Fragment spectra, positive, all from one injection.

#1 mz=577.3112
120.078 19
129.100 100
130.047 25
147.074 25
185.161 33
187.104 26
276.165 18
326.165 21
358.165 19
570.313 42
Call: Not annotated. It comes off at 5.0 min.

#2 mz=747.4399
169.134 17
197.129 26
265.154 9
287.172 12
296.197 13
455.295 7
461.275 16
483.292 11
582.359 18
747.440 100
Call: C36H59N8O9+; most likely C36H58N8O9 as [M+H]+. No structure assigned. Class: Carboxylic acids and derivatives. Confidence 0.96. It comes off at 4.7 min.
Assigned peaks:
169.134: C9H17N2O+
197.129: C10H17N2O2+
265.154: C14H21N2O3+
296.197: C15H26N3O3+
747.440: precursor

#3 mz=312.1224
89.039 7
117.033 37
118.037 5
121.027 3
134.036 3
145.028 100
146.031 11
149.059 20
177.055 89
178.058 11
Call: Composition C18H18NO4+; not identified further. Confidence 1.00. It comes off at 5.1 min.
Assigned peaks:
89.039: C7H5+
117.033: C8H5O+
145.028: C9H5O2+
149.059: C9H9O2+
177.055: C10H9O3+

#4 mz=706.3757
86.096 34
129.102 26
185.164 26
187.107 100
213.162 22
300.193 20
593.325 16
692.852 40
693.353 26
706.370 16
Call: No annotation. It comes off at 5.5 min.

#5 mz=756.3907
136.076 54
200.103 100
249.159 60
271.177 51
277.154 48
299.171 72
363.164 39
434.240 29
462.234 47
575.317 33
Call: C37H54N7O10+; most likely C37H53N7O10 as [M+H]+. No structure assigned. Class: Carboxylic acids and derivatives. Confidence 0.98. It comes off at 5.1 min.
Assigned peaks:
136.076: C8H10NO+
200.103: C8H14N3O3+
249.159: C14H21N2O2+
271.177: C12H23N4O3+
277.154: C15H21N2O3+

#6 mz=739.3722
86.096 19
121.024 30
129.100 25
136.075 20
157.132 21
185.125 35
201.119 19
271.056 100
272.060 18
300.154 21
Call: C40H48FN8O5+ fits the precursor and fragments; [M+H]+ of C40H47FN8O5. Structure not assigned. It comes off at 5.0 min.
Assigned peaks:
86.096: C5H12N+
121.024: C2H5N2O4+
157.132: C8H17N2O+

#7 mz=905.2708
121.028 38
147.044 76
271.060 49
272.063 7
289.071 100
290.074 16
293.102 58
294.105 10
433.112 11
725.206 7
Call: C42H49O22+; most likely C42H48O22 as [M+H]+. No structure assigned. Confidence 0.93. It comes off at 5.1 min.
Structure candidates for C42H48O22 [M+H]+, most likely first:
CC1OC(OCC2OC(OC3=C(c4ccc(O)c(O)c4)OC4=CC(O)C=C(OC5OC(CO)C(O)C(O)C5O)C4=C3)C(O)C(O)C2O)C(O)C(O)C1OC(=O)C=Cc1ccc(O)cc1 (in silico) (0.13)
other (0.87)
Assigned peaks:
121.028: C7H5O2+
147.044: C9H7O2+
271.060: C15H11O5+
289.071: C15H13O6+
293.102: C15H17O6+
433.112: C21H21O10+
725.206: C36H37O16+

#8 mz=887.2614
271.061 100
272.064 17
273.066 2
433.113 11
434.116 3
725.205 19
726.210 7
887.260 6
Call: C42H47O21+; most likely C42H47O21 as [M]+. No structure assigned. Confidence 0.92. It comes off at 4.8 min.
Structure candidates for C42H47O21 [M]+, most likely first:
Pelargonidin 3-(4'''-p-coumarylrutinoside)-5-glucoside, CC1OC(OCC2OC(Oc3cc4c(OC5OC(CO)C(O)C(O)C5O)cc(O)cc4[o+]c3-c3ccc(O)cc3)C(O)C(O)C2O)C(O)C(O)C1OC(=O)C=Cc1ccc(O)cc1 (0.46)
other (0.54)
Assigned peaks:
271.061: C15H11O5+
433.113: C21H21O10+
725.205: C36H37O16+
887.260: precursor

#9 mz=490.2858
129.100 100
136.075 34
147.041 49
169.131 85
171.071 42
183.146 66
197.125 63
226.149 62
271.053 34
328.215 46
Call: Unassigned. It comes off at 5.0 min.

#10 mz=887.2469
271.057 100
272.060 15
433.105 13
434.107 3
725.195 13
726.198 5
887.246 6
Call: Unknown. It comes off at 4.9 min.

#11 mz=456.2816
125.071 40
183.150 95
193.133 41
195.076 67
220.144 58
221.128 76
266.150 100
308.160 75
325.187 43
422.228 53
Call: C21H38N5O6+; most likely C21H37N5O6 as [M+H]+. No structure assigned. Confidence 0.99. It comes off at 4.8 min.
Structure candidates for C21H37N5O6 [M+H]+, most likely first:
CC(C)CC(NC(=O)C(CC(C)C)NC(=O)C1CCCN1C(=O)C(N)CC(N)=O)C(=O)O (in silico) (0.06)
CCC(C)C(NC(=O)C(CC(C)C)NC(=O)C1CCCN1C(=O)C(N)CC(N)=O)C(=O)O (in silico) (0.04)
CCC(C)C(NC(=O)C1CCCN1C(=O)C(N)CC(N)=O)C(=O)NC(CC(C)C)C(=O)O (in silico) (0.03)
other (0.87)
Assigned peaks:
125.071: C6H9N2O+
183.150: C10H19N2O+
193.133: C11H17N2O+
195.076: C9H11N2O3+
220.144: C12H18N3O+
221.128: C12H17N2O2+
266.150: C13H20N3O3+
308.160: C15H22N3O4+
325.187: C15H25N4O4+

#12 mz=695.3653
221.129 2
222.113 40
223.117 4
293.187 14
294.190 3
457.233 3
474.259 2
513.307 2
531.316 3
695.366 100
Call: C37H51N4O9+; most likely C37H50N4O9 as [M+H]+. No structure assigned. Confidence 0.99. It comes off at 4.8 min.
Structure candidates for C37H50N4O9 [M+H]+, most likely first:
NCCCN(CCCCN(CCCNC(=O)CCc1ccc(O)c(O)c1)C(=O)CCc1ccc(O)c(O)c1)C(=O)CCc1ccc(O)c(O)c1 (0.19)
O=C(CCc1ccc(O)c(O)c1)NCCCNCCCCN(CCCNC(=O)CCc1ccc(O)c(O)c1)C(=O)CCc1ccc(O)c(O)c1 (in silico) (0.19)
other (0.62)
Assigned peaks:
221.129: C12H17N2O2+
222.113: C12H16NO3+
293.187: C16H25N2O3+
474.259: C25H36N3O6+
695.366: precursor

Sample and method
Sample origin: Solanum tuberosum
Acquired on: maXis Impact
Preparation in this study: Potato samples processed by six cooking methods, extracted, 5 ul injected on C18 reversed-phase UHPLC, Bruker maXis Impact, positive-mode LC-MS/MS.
Sample metadata: method: C18 reversed-phase, positive polarity, maXis Impact; treatment: Steamed; material: potato tuber; strain: All Red; flesh color: Red
Data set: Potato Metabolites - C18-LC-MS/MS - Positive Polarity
